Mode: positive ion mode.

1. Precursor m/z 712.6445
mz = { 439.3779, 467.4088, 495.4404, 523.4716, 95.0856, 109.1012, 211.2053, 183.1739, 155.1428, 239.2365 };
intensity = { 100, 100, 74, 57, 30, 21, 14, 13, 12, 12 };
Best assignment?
Level 3: TG 40:0 | C43H82O6 | [M+NH4]+. Sum composition; the individual chains are not resolved. Elutes at 3995 s.
Peak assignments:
  523.4716 C33H63O4+ (loss of C10H23NO2)
  495.4404 C31H59O4+
  467.4088 C29H55O4+
  439.3779 C27H51O4+
  239.2365 C16H31O+
  211.2053 C14H27O+
  183.1739 C12H23O+
  155.1428 C10H19O+
  109.1012 C8H13+
  95.0856 C7H11+

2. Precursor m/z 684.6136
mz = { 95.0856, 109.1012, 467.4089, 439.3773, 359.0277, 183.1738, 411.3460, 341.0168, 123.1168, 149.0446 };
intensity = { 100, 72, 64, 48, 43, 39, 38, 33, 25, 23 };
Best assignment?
triacylglycerol; TG 38:0; C41H78O6; [M+NH4]+. Sum composition; the individual chains are not resolved. Elutes at 3908 s.
Peak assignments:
  467.4089 C29H55O4+
  439.3773 C27H51O4+
  411.3460 C25H47O4+
  183.1738 C12H23O+
  149.0446 C5H9O5+
  123.1168 C9H15+
  109.1012 C8H13+
  95.0856 C7H11+

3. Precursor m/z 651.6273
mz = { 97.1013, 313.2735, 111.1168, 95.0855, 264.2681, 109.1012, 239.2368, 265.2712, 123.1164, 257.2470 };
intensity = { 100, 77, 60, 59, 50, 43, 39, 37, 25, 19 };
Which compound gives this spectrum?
Ion formula C42H83O4+; adduct and structure open. Likely class: Glycerolipids. Confidence 0.93. Elutes at 4001 s.
Peak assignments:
  313.2735 C19H37O3+
  257.2470 C16H33O2+
  239.2368 C16H31O+
  123.1164 C9H15+
  111.1168 C8H15+
  109.1012 C8H13+
  97.1013 C7H13+
  95.0855 C7H11+

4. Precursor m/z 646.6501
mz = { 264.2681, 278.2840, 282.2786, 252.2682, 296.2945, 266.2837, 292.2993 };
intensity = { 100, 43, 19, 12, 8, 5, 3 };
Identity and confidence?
Level 3: Cer 43:1;O2 | C43H85NO3 | [M+H-H2O]+. Elutes at 3931 s.
Peak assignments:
  296.2945 C19H38NO+
  282.2786 C18H36NO+
  278.2840 C19H36N+
  266.2837 C18H36N+
  264.2681 C18H34N+
  252.2682 C17H34N+

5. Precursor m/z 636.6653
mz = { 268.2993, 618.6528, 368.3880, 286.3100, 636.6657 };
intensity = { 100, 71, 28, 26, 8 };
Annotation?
Likely formula C42H85NO2 ([M+H]+, ion C42H86NO2+). Confidence 1.00. Elutes at 3976 s.
Peak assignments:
  636.6657 precursor
  618.6528 C42H84NO+ (loss of H2O)
  368.3880 C24H50NO+
  286.3100 C18H40NO+
  268.2993 C18H38N+
Candidates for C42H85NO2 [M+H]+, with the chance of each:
  N-[(2S,3R)-3-hydroxyoctadecan-2-yl]tetracosanamide, CCCCCCCCCCCCCCCCCCCCCCCC(=O)NC(C)C(O)CCCCCCCCCCCCCCC (0.52)
  N-(1-hydroxyoctadecan-2-yl)tetracosanamide, CCCCCCCCCCCCCCCCCCCCCCCC(=O)NC(CO)CCCCCCCCCCCCCCCC (0.05)
  other (0.43)

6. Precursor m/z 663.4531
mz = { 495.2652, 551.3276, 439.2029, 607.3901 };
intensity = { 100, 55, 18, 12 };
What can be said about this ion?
Tris(2,4-di-tert-butylphenyl)phosphate, C42H63O4P, [M+H]+, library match (level 2). SMILES CC(C)(C)c1ccc(OP(=O)(Oc2ccc(C(C)(C)C)cc2C(C)(C)C)Oc2ccc(C(C)(C)C)cc2C(C)(C)C)c(C(C)(C)C)c1 Isomers are not excluded. Elutes at 3903 s.
Peak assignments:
  607.3901 C38H56O4P+ (loss of C4H8)
  551.3276 C34H48O4P+ (loss of C8H16)
  495.2652 C30H40O4P+ (loss of C12H24)
  439.2029 C26H32O4P+

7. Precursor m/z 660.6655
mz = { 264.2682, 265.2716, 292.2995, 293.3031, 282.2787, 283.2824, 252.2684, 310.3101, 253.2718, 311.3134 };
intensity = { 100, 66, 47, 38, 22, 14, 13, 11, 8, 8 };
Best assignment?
Cer 44:1;O2, C44H87NO3, [M+H-H2O]+; ceramide by its class-specific fragments. Sum composition; the individual chains are not resolved. Elutes at 3976 s.
Peak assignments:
  310.3101 C20H40NO+
  292.2995 C20H38N+
  282.2787 C18H36NO+
  264.2682 C18H34N+
  252.2684 C17H34N+

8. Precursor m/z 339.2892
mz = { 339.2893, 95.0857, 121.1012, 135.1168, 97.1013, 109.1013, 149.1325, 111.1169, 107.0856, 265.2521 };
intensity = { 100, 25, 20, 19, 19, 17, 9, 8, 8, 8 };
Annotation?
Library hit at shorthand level: MG 18:1 | C21H40O4 | [M+H-H2O]+. Double-bond position and branching are not determined. Elutes at 3866 s.
Peak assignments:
  339.2893 precursor
  265.2521 C18H33O+ (loss of C3H6O2)
  149.1325 C11H17+ (loss of C10H22O3)
  135.1168 C10H15+
  121.1012 C9H13+
  111.1169 C8H15+
  109.1013 C8H13+
  107.0856 C8H11+
  97.1013 C7H13+
  95.0857 C7H11+

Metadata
Source: Homo sapiens
Instrument: LTQ Orbitrap Velos
Treatment: mock infection
Time: 7 h
Material: cultured lung cells, lipid extract
Strain: Calu-3
Extract: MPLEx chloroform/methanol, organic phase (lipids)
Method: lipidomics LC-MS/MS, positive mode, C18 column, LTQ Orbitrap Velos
Dataset: Human Calu-3 cell lipidome response to H1N1
Tags: omics, lipidomics, H7N9
